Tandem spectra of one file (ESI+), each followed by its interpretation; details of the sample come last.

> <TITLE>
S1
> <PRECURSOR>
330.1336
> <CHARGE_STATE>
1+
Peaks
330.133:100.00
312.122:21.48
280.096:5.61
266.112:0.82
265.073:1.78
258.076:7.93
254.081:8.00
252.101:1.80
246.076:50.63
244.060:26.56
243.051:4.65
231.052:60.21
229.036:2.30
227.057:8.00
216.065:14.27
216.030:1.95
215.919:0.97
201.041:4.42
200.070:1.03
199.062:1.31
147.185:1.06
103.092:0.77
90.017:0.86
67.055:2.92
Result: Ion C18H20NO5+, likely [M+H]+ of C18H19NO5; structure open. Likely class: Quinolines and derivatives. Confidence 0.97. Observed at 186 s.
Peak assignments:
  330.133: precursor
  312.122: C18H18NO4+ (H2O lost)
  280.096: C17H14NO3+ (CH6O2 lost)
  258.076: C14H12NO4+ (C4H8O lost)
  254.081: C15H12NO3+ (C3H8O2 lost)
  246.076: C13H12NO4+ (C5H8O lost)
  244.060: C13H10NO4+ (C5H10O lost)
  216.065: C12H10NO3+ (C6H10O2 lost)
  67.055: C5H7+
Possible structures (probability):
  18% C=C(C)C(O)COc1ccc2c(OC)c3ccoc3nc2c1OC as [M+H]+
  7% Evoxine, COc1c2ccoc2nc2c(OC)c(OCC(O)C(C)(C)O)ccc12 as [M+H-H2O]+
  75% not listed

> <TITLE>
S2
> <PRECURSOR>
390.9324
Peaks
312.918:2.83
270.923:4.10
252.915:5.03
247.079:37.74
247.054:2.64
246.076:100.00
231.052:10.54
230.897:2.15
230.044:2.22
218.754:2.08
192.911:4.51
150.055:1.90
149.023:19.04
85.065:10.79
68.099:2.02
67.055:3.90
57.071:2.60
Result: No annotation. Observed at 168 s.

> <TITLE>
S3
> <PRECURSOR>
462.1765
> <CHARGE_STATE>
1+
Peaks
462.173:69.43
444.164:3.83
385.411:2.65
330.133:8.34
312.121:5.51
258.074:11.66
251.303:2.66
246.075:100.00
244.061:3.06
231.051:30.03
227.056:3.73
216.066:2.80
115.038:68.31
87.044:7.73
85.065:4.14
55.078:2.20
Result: Ion C23H28NO9+, likely [M+H]+ of C23H27NO9; structure open. Likely class: Quinolines and derivatives. Confidence 0.93. Observed at 174 s.
Peak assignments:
  462.173: precursor
  330.133: C18H20NO5+ (C5H8O4 lost)
  246.075: C13H12NO4+
  231.051: C9H11O7+
  115.038: C5H7O3+
  87.044: C4H7O2+
  85.065: C5H9O+
Possible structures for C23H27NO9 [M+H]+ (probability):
  11% COC(=O)CCC(=O)OC(COc1ccc2c(OC)c3ccoc3nc2c1OC)C(C)(C)O (in silico)
  89% not listed

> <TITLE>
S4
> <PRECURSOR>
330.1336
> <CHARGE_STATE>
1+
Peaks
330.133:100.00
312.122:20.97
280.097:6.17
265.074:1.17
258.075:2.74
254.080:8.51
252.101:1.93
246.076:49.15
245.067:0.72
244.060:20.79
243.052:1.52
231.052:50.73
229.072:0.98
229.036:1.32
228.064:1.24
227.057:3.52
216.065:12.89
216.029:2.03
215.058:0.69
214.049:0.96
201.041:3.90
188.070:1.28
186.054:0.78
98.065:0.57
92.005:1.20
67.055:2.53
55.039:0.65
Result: Ion C18H20NO5+, likely [M+H]+ of C18H19NO5; structure open. Likely class: Quinolines and derivatives. Confidence 0.97. Observed at 206 s.
Peak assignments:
  330.133: precursor
  312.122: C18H18NO4+ (H2O lost)
  280.097: C17H14NO3+ (CH6O2 lost)
  258.075: C14H12NO4+ (C4H8O lost)
  254.080: C15H12NO3+ (C3H8O2 lost)
  246.076: C13H12NO4+ (C5H8O lost)
  244.060: C13H10NO4+ (C5H10O lost)
  216.065: C12H10NO3+ (C6H10O2 lost)
  216.029: C11H6NO4+ (C7H14O lost)
  67.055: C5H7+
Possible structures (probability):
  18% C=C(C)C(O)COc1ccc2c(OC)c3ccoc3nc2c1OC as [M+H]+
  7% Evoxine, COc1c2ccoc2nc2c(OC)c(OCC(O)C(C)(C)O)ccc12 as [M+H-H2O]+
  75% not listed

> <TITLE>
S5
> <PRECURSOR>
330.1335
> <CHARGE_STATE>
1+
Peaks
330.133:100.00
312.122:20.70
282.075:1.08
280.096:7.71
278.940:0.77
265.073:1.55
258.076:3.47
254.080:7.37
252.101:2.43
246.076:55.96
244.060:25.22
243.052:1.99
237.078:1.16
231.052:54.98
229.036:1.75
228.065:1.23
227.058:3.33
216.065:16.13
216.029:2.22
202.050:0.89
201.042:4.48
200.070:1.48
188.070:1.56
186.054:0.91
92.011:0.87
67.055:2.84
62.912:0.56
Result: Ion C18H20NO5+, likely [M+H]+ of C18H19NO5; structure open. Likely class: Quinolines and derivatives. Confidence 0.97. Observed at 204 s.
Peak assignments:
  330.133: precursor
  312.122: C18H18NO4+ (H2O lost)
  280.096: C17H14NO3+ (CH6O2 lost)
  258.076: C14H12NO4+ (C4H8O lost)
  254.080: C15H12NO3+ (C3H8O2 lost)
  252.101: C16H14NO2+ (C2H6O3 lost)
  246.076: C13H12NO4+ (C5H8O lost)
  244.060: C13H10NO4+ (C5H10O lost)
  216.065: C12H10NO3+ (C6H10O2 lost)
  67.055: C5H7+
Possible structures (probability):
  18% C=C(C)C(O)COc1ccc2c(OC)c3ccoc3nc2c1OC as [M+H]+
  7% Evoxine, COc1c2ccoc2nc2c(OC)c(OCC(O)C(C)(C)O)ccc12 as [M+H-H2O]+
  75% not listed

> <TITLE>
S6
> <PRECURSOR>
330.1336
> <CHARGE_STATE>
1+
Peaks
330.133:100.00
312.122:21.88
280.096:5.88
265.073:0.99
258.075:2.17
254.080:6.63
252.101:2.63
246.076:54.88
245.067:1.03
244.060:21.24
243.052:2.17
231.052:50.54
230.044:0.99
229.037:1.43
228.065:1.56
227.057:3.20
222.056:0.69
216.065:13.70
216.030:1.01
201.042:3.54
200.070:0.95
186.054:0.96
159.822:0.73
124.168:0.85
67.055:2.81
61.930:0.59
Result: The ion is C18H20NO5+. Likely class: Quinolines and derivatives. Confidence 1.00. Observed at 196 s.
Peak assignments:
  330.133: precursor
  312.122: C18H18NO4+ (H2O lost)
  280.096: C17H14NO3+ (CH6O2 lost)
  254.080: C15H12NO3+ (C3H8O2 lost)
  252.101: C16H14NO2+ (C2H6O3 lost)
  246.076: C13H12NO4+ (C5H8O lost)
  244.060: C13H10NO4+ (C5H10O lost)
  216.065: C12H10NO3+ (C6H10O2 lost)
  67.055: C5H7+

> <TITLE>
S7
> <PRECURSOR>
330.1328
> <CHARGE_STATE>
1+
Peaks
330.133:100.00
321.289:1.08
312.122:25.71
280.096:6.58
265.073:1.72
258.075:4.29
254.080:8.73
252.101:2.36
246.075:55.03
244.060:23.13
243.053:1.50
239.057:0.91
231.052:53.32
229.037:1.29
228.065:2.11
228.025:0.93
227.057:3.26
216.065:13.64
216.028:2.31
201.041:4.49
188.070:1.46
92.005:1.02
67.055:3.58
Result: Ion C18H20NO5+, likely [M+H]+ of C18H19NO5; structure open. Likely class: Quinolines and derivatives. Confidence 0.97. Observed at 181 s.
Peak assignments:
  330.133: precursor
  312.122: C18H18NO4+ (H2O lost)
  280.096: C17H14NO3+ (CH6O2 lost)
  258.075: C14H12NO4+ (C4H8O lost)
  254.080: C15H12NO3+ (C3H8O2 lost)
  252.101: C16H14NO2+ (C2H6O3 lost)
  246.075: C13H12NO4+ (C5H8O lost)
  244.060: C13H10NO4+ (C5H10O lost)
  216.065: C12H10NO3+ (C6H10O2 lost)
  216.028: C11H6NO4+ (C7H14O lost)
  67.055: C5H7+
Possible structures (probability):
  18% C=C(C)C(O)COc1ccc2c(OC)c3ccoc3nc2c1OC as [M+H]+
  7% Evoxine, COc1c2ccoc2nc2c(OC)c(OCC(O)C(C)(C)O)ccc12 as [M+H-H2O]+
  75% not listed

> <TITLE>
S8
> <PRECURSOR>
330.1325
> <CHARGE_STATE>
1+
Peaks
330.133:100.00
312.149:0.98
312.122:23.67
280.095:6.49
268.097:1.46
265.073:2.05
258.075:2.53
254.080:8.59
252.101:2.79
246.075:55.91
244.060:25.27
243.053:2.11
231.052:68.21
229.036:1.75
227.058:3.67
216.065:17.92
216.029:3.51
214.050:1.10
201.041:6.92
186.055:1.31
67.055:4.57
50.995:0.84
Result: Ion C18H20NO5+, likely [M+H]+ of C18H19NO5; structure open. Likely class: Quinolines and derivatives. Confidence 0.97. Observed at 176 s.
Peak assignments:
  330.133: precursor
  312.122: C18H18NO4+ (H2O lost)
  280.095: C17H14NO3+ (CH6O2 lost)
  254.080: C15H12NO3+ (C3H8O2 lost)
  252.101: C16H14NO2+ (C2H6O3 lost)
  246.075: C13H12NO4+ (C5H8O lost)
  244.060: C13H10NO4+ (C5H10O lost)
  216.065: C12H10NO3+ (C6H10O2 lost)
  216.029: C11H6NO4+ (C7H14O lost)
  67.055: C5H7+
Possible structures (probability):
  18% C=C(C)C(O)COc1ccc2c(OC)c3ccoc3nc2c1OC as [M+H]+
  7% Evoxine, COc1c2ccoc2nc2c(OC)c(OCC(O)C(C)(C)O)ccc12 as [M+H-H2O]+
  75% not listed

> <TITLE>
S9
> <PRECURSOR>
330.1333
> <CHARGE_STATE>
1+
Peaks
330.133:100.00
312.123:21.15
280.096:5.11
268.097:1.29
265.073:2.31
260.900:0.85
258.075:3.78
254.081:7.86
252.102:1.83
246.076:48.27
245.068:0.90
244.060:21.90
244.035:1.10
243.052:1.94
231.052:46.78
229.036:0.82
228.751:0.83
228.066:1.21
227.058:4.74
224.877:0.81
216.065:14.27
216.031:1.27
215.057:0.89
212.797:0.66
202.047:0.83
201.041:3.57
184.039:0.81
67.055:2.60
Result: Ion C18H20NO5+, likely [M+H]+ of C18H19NO5; structure open. Likely class: Quinolines and derivatives. Confidence 0.97. Observed at 189 s.
Peak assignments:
  330.133: precursor
  312.123: C18H18NO4+ (H2O lost)
  280.096: C17H14NO3+ (CH6O2 lost)
  258.075: C14H12NO4+ (C4H8O lost)
  254.081: C15H12NO3+ (C3H8O2 lost)
  246.076: C13H12NO4+ (C5H8O lost)
  244.060: C13H10NO4+ (C5H10O lost)
  216.065: C12H10NO3+ (C6H10O2 lost)
  67.055: C5H7+
Possible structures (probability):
  18% C=C(C)C(O)COc1ccc2c(OC)c3ccoc3nc2c1OC as [M+H]+
  7% Evoxine, COc1c2ccoc2nc2c(OC)c(OCC(O)C(C)(C)O)ccc12 as [M+H-H2O]+
  75% not listed

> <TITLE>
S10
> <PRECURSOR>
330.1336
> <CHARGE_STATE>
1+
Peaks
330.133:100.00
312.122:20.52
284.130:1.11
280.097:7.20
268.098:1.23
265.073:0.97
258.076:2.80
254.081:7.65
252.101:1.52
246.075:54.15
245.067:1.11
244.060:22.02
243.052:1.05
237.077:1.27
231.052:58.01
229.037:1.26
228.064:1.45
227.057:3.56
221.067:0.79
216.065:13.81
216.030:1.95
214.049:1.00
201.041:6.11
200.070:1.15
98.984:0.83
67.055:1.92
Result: Ion C18H20NO5+, likely [M+H]+ of C18H19NO5; structure open. Likely class: Quinolines and derivatives. Confidence 0.97. Observed at 209 s.
Peak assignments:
  330.133: precursor
  312.122: C18H18NO4+ (H2O lost)
  280.097: C17H14NO3+ (CH6O2 lost)
  258.076: C14H12NO4+ (C4H8O lost)
  254.081: C15H12NO3+ (C3H8O2 lost)
  246.075: C13H12NO4+ (C5H8O lost)
  244.060: C13H10NO4+ (C5H10O lost)
  216.065: C12H10NO3+ (C6H10O2 lost)
Possible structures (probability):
  18% C=C(C)C(O)COc1ccc2c(OC)c3ccoc3nc2c1OC as [M+H]+
  7% Evoxine, COc1c2ccoc2nc2c(OC)c(OCC(O)C(C)(C)O)ccc12 as [M+H-H2O]+
  75% not listed

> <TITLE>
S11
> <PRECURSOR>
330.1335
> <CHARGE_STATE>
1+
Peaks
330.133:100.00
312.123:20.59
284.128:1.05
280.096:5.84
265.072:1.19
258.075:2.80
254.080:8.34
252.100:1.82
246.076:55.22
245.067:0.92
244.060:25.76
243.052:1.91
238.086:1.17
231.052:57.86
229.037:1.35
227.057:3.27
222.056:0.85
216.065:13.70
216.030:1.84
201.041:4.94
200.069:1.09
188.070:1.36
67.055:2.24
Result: Ion C18H20NO5+, likely [M+H]+ of C18H19NO5; structure open. Likely class: Quinolines and derivatives. Confidence 0.97. Observed at 191 s.
Peak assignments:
  330.133: precursor
  312.123: C18H18NO4+ (H2O lost)
  280.096: C17H14NO3+ (CH6O2 lost)
  258.075: C14H12NO4+ (C4H8O lost)
  254.080: C15H12NO3+ (C3H8O2 lost)
  246.076: C13H12NO4+ (C5H8O lost)
  244.060: C13H10NO4+ (C5H10O lost)
  216.065: C12H10NO3+ (C6H10O2 lost)
Possible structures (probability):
  18% C=C(C)C(O)COc1ccc2c(OC)c3ccoc3nc2c1OC as [M+H]+
  7% Evoxine, COc1c2ccoc2nc2c(OC)c(OCC(O)C(C)(C)O)ccc12 as [M+H-H2O]+
  75% not listed

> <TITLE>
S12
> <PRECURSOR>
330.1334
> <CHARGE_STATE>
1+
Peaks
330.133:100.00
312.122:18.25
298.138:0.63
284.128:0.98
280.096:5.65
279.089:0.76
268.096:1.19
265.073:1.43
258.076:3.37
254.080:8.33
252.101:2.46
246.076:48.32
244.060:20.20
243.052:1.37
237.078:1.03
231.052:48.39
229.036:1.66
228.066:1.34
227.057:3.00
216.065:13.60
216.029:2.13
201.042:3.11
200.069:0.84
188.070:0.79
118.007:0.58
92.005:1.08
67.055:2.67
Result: The ion is C18H20NO5+. Likely class: Quinolines and derivatives. Confidence 1.00. Observed at 199 s.
Peak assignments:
  330.133: precursor
  312.122: C18H18NO4+ (H2O lost)
  280.096: C17H14NO3+ (CH6O2 lost)
  258.076: C14H12NO4+ (C4H8O lost)
  254.080: C15H12NO3+ (C3H8O2 lost)
  252.101: C16H14NO2+ (C2H6O3 lost)
  246.076: C13H12NO4+ (C5H8O lost)
  244.060: C13H10NO4+ (C5H10O lost)
  216.065: C12H10NO3+ (C6H10O2 lost)
  216.029: C11H6NO4+ (C7H14O lost)
  67.055: C5H7+

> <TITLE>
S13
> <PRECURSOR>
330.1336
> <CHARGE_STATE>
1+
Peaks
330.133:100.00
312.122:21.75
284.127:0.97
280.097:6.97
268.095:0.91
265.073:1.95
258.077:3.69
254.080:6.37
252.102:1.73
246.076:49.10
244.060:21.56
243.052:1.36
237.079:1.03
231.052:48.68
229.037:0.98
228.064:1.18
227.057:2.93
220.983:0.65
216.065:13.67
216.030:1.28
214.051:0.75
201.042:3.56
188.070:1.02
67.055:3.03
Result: The ion is C18H20NO5+. Likely class: Quinolines and derivatives. Confidence 1.00. Observed at 201 s.
Peak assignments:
  330.133: precursor
  312.122: C18H18NO4+ (H2O lost)
  280.097: C17H14NO3+ (CH6O2 lost)
  258.077: C14H12NO4+ (C4H8O lost)
  254.080: C15H12NO3+ (C3H8O2 lost)
  246.076: C13H12NO4+ (C5H8O lost)
  244.060: C13H10NO4+ (C5H10O lost)
  216.065: C12H10NO3+ (C6H10O2 lost)
  67.055: C5H7+

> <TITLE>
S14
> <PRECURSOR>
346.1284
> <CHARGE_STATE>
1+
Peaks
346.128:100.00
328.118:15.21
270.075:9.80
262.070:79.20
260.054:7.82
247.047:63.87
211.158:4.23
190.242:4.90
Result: The ion is C18H20NO6+. Confidence 0.96. Observed at 159 s.
Peak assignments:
  346.128: precursor
  328.118: C18H18NO5+ (H2O lost)
  270.075: C15H12NO4+ (C3H8O2 lost)
  262.070: C13H12NO5+ (C5H8O lost)
  260.054: C13H10NO5+ (C5H10O lost)

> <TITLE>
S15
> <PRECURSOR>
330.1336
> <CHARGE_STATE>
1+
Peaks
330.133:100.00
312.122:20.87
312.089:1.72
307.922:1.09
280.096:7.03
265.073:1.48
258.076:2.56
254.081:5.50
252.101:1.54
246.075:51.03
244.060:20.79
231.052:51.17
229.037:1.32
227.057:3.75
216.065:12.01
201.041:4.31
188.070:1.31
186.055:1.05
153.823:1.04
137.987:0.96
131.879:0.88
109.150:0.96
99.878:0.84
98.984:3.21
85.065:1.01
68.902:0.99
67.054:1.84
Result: Ion C18H20NO5+, likely [M+H]+ of C18H19NO5; structure open. Likely class: Quinolines and derivatives. Confidence 0.97. Observed at 214 s.
Peak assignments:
  330.133: precursor
  312.122: C18H18NO4+ (H2O lost)
  280.096: C17H14NO3+ (CH6O2 lost)
  258.076: C14H12NO4+ (C4H8O lost)
  254.081: C15H12NO3+ (C3H8O2 lost)
  246.075: C13H12NO4+ (C5H8O lost)
  244.060: C13H10NO4+ (C5H10O lost)
  216.065: C12H10NO3+ (C6H10O2 lost)
Possible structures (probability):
  18% C=C(C)C(O)COc1ccc2c(OC)c3ccoc3nc2c1OC as [M+H]+
  7% Evoxine, COc1c2ccoc2nc2c(OC)c(OCC(O)C(C)(C)O)ccc12 as [M+H-H2O]+
  75% not listed

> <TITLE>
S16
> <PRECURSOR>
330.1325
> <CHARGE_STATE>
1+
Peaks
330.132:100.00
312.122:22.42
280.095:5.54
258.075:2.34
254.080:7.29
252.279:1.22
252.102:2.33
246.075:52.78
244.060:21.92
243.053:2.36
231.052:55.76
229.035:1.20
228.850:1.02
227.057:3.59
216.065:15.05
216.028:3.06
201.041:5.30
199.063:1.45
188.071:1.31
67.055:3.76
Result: Ion C18H20NO5+, likely [M+H]+ of C18H19NO5; structure open. Likely class: Quinolines and derivatives. Confidence 0.97. Observed at 174 s.
Peak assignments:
  330.132: precursor
  312.122: C18H18NO4+ (H2O lost)
  280.095: C17H14NO3+ (CH6O2 lost)
  258.075: C14H12NO4+ (C4H8O lost)
  254.080: C15H12NO3+ (C3H8O2 lost)
  252.102: C16H14NO2+ (C2H6O3 lost)
  246.075: C13H12NO4+ (C5H8O lost)
  244.060: C13H10NO4+ (C5H10O lost)
  216.065: C12H10NO3+ (C6H10O2 lost)
  216.028: C11H6NO4+ (C7H14O lost)
  67.055: C5H7+
Possible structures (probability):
  18% C=C(C)C(O)COc1ccc2c(OC)c3ccoc3nc2c1OC as [M+H]+
  7% Evoxine, COc1c2ccoc2nc2c(OC)c(OCC(O)C(C)(C)O)ccc12 as [M+H-H2O]+
  75% not listed

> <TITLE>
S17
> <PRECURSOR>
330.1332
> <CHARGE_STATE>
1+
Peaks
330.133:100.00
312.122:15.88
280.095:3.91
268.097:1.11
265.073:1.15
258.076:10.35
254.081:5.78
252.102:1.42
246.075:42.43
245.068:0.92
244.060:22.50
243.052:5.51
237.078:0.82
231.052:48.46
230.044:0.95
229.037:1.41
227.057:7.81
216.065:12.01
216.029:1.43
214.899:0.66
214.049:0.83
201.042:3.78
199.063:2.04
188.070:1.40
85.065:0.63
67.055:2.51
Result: The ion is C18H20NO5+. Likely class: Quinolines and derivatives. Confidence 1.00. Observed at 184 s.
Peak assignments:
  330.133: precursor
  312.122: C18H18NO4+ (H2O lost)
  280.095: C17H14NO3+ (CH6O2 lost)
  258.076: C14H12NO4+ (C4H8O lost)
  254.081: C15H12NO3+ (C3H8O2 lost)
  246.075: C13H12NO4+ (C5H8O lost)
  244.060: C13H10NO4+ (C5H10O lost)
  216.065: C12H10NO3+ (C6H10O2 lost)
  67.055: C5H7+

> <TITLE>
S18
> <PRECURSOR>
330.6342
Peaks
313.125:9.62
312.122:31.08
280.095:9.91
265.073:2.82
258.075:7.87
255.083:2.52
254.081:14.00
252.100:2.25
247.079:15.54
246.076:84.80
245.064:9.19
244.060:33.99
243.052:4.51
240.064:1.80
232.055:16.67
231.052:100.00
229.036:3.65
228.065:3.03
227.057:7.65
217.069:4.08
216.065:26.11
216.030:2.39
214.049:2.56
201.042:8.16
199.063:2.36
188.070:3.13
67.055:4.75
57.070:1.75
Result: Unknown. Observed at 182 s.

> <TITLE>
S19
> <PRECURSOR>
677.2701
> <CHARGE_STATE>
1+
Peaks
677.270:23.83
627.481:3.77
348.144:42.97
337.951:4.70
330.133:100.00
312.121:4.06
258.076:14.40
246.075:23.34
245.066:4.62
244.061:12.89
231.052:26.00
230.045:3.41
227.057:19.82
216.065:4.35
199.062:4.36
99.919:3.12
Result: No annotation. Observed at 199 s.

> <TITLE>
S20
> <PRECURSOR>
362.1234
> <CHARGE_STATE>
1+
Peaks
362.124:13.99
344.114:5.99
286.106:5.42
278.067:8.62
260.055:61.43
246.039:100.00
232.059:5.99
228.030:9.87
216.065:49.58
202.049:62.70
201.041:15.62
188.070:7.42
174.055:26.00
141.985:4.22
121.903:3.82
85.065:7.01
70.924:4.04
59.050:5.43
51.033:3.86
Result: Ion formula probably C18H20NO7+. Confidence 0.73. Observed at 163 s.
Peak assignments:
  362.124: precursor
  344.114: C18H18NO6+ (H2O lost)
  286.106: C16H16NO4+ (C2H4O3 lost)
  278.067: C13H12NO6+ (C5H8O lost)
  260.055: C13H10NO5+ (C5H10O2 lost)
  246.039: C12H8NO5+ (C6H12O2 lost)
  232.059: C12H10NO4+ (C6H10O3 lost)
  216.065: C12H10NO3+ (C6H10O4 lost)
  202.049: C11H8NO3+ (C7H12O4 lost)
  201.041: C8H9O6+ (C10H11NO lost)
  188.070: C11H10NO2+ (C7H10O5 lost)
  174.055: C10H8NO2+ (C8H12O5 lost)
  85.065: C5H9O+
  59.050: C3H7O+

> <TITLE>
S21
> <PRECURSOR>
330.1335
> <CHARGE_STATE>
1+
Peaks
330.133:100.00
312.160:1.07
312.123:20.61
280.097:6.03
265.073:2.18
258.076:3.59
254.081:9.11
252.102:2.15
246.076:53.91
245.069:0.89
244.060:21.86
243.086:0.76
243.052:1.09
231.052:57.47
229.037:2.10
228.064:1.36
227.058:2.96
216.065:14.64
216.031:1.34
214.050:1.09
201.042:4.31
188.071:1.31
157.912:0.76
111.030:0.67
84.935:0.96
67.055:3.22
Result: The ion is C18H20NO5+. Likely class: Quinolines and derivatives. Confidence 1.00. Observed at 194 s.
Peak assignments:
  330.133: precursor
  312.123: C18H18NO4+ (H2O lost)
  280.097: C17H14NO3+ (CH6O2 lost)
  258.076: C14H12NO4+ (C4H8O lost)
  254.081: C15H12NO3+ (C3H8O2 lost)
  246.076: C13H12NO4+ (C5H8O lost)
  244.060: C13H10NO4+ (C5H10O lost)
  216.065: C12H10NO3+ (C6H10O2 lost)
  67.055: C5H7+

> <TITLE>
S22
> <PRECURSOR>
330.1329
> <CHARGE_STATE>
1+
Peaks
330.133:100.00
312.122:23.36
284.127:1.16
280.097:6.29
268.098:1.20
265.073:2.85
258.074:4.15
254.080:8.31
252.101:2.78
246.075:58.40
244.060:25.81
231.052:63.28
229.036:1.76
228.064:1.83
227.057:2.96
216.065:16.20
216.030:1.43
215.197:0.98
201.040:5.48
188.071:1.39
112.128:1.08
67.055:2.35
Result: Ion C18H20NO5+, likely [M+H]+ of C18H19NO5; structure open. Likely class: Quinolines and derivatives. Confidence 0.97. Observed at 179 s.
Peak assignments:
  330.133: precursor
  312.122: C18H18NO4+ (H2O lost)
  280.097: C17H14NO3+ (CH6O2 lost)
  258.074: C14H12NO4+ (C4H8O lost)
  254.080: C15H12NO3+ (C3H8O2 lost)
  252.101: C16H14NO2+ (C2H6O3 lost)
  246.075: C13H12NO4+ (C5H8O lost)
  244.060: C13H10NO4+ (C5H10O lost)
  216.065: C12H10NO3+ (C6H10O2 lost)
Possible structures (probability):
  18% C=C(C)C(O)COc1ccc2c(OC)c3ccoc3nc2c1OC as [M+H]+
  7% Evoxine, COc1c2ccoc2nc2c(OC)c(OCC(O)C(C)(C)O)ccc12 as [M+H-H2O]+
  75% not listed

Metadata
Instrument: LTQ Orbitrap
Preparation in this study: Pure compounds analysed on an LTQ Orbitrap in positive ionisation mode.
Sample metadata: run type: standard; material: pure plant-derived natural compound; method: LTQ Orbitrap, positive mode
Title: MSMS-Chooser-[PF021361-STds]
Accession: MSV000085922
